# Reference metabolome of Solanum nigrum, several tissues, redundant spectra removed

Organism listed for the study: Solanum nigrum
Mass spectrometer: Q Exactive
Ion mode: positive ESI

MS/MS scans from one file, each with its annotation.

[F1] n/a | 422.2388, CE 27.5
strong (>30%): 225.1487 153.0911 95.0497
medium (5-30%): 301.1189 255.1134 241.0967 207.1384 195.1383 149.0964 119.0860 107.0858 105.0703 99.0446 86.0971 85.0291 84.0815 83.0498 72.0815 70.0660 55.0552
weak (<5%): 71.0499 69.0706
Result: Ion C19H36NO9+, likely [M+NH4]+ of C19H32O9; structure open. Confidence 0.95.
Peak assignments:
55.0552 C4H7+
69.0706 C5H9+
71.0499 C4H7O+
83.0498 C5H7O+
85.0291 C4H5O2+
95.0497 C6H7O+
99.0446 C5H7O2+
105.0703 C8H9+
107.0858 C8H11+
119.0860 C9H11+
149.0964 C10H13O+
153.0911 C9H13O2+
195.1383 C12H19O2+
207.1384 C13H19O2+
225.1487 C13H21O3+ (loss of C6H15NO6)

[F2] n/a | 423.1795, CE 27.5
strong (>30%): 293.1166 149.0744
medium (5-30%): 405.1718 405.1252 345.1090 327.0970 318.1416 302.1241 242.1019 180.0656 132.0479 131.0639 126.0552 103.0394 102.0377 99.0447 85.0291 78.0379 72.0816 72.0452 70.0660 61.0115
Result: Ion C17H31N2O8S+, likely [M+H]+ of C17H30N2O8S; structure open. Confidence 0.91.
Structure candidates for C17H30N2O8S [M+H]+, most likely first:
CC(C)(CO)C(O)C(=O)NCCC(=O)NCCSC(=O)CC(O)CCC(=O)O: 0.11
CC(O)(CC(=O)O)CC(=O)SCCNC(=O)CCNC(=O)C(O)C(C)(C)CO (in silico): 0.05
something else: 0.84
Peak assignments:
61.0115 C2H5S+
70.0660 C4H8N+
72.0452 C3H6NO+
72.0816 C4H10N+
78.0379 C2H8NS+
85.0291 C4H5O2+
99.0447 C5H7O2+
102.0377 C4H8NS+
103.0394 C4H7O3+
126.0552 C6H8NO2+
131.0639 C5H11N2S+
132.0479 C5H10NOS+
149.0744 C5H13N2OS+
180.0656 C9H10NO3+
293.1166 C11H21N2O5S+ (loss of C6H10O3)
302.1241 C13H20NO7+ (loss of C4H11NOS)

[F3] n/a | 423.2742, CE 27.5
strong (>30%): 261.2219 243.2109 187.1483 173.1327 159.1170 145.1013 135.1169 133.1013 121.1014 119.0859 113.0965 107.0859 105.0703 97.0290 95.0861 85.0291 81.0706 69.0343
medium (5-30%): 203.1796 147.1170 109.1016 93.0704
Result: Ion formula C24H39O6+; adduct and structure open. Confidence 0.95.
Peak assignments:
69.0343 C4H5O+
81.0706 C6H9+
85.0291 C4H5O2+
93.0704 C7H9+
95.0861 C7H11+
97.0290 C5H5O2+
105.0703 C8H9+
107.0859 C8H11+
109.1016 C8H13+
113.0965 C7H13O+
119.0859 C9H11+
121.1014 C9H13+
133.1013 C10H13+
135.1169 C10H15+
145.1013 C11H13+
147.1170 C11H15+
159.1170 C12H15+
173.1327 C13H17+
187.1483 C14H19+
203.1796 C15H23+
243.2109 C18H27+ (loss of C6H12O6)
261.2219 C18H29O+ (loss of C6H10O5)

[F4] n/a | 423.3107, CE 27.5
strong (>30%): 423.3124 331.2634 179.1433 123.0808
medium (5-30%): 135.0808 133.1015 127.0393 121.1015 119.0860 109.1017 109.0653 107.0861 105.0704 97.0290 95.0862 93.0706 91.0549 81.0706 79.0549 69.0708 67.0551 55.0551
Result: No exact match. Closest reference: MG 18:3 ([M+H]+ 353.2686), shifted by +70.0419 (+C4H6O). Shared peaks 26, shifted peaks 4. So [M+H]+ of C25H42O5. Treat the relationship as a lead only.
Peak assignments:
55.0551 C4H7+
67.0551 C5H7+
69.0708 C5H9+
79.0549 C6H7+
81.0706 C6H9+
91.0549 C7H7+
93.0706 C7H9+
95.0862 C7H11+
105.0704 C8H9+
107.0861 C8H11+
109.1017 C8H13+
119.0860 C9H11+
121.1015 C9H13+
133.1015 C10H13+
135.0808 C9H11O+
179.1433 C12H19O+
331.2634 C22H35O2+ (loss of C3H8O3)
423.3124 C25H43O5+ (precursor)

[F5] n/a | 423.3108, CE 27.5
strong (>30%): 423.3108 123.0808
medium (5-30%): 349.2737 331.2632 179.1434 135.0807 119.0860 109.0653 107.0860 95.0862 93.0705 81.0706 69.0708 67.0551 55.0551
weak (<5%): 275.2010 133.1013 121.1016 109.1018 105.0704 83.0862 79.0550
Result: Ion formula C25H43O5+; adduct and structure open. Confidence 0.97.
Peak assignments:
55.0551 C4H7+
67.0551 C5H7+
69.0708 C5H9+
79.0550 C6H7+
81.0706 C6H9+
83.0862 C6H11+
93.0705 C7H9+
95.0862 C7H11+
105.0704 C8H9+
107.0860 C8H11+
109.0653 C7H9O+
109.1018 C8H13+
119.0860 C9H11+
121.1016 C9H13+
123.0808 C8H11O+
133.1013 C10H13+
135.0807 C9H11O+
179.1434 C12H19O+
275.2010 C18H27O2+ (loss of C7H16O3)
331.2632 C22H35O2+ (loss of C3H8O3)
349.2737 C22H37O3+ (loss of C3H6O2)
423.3108 C25H43O5+ (precursor)
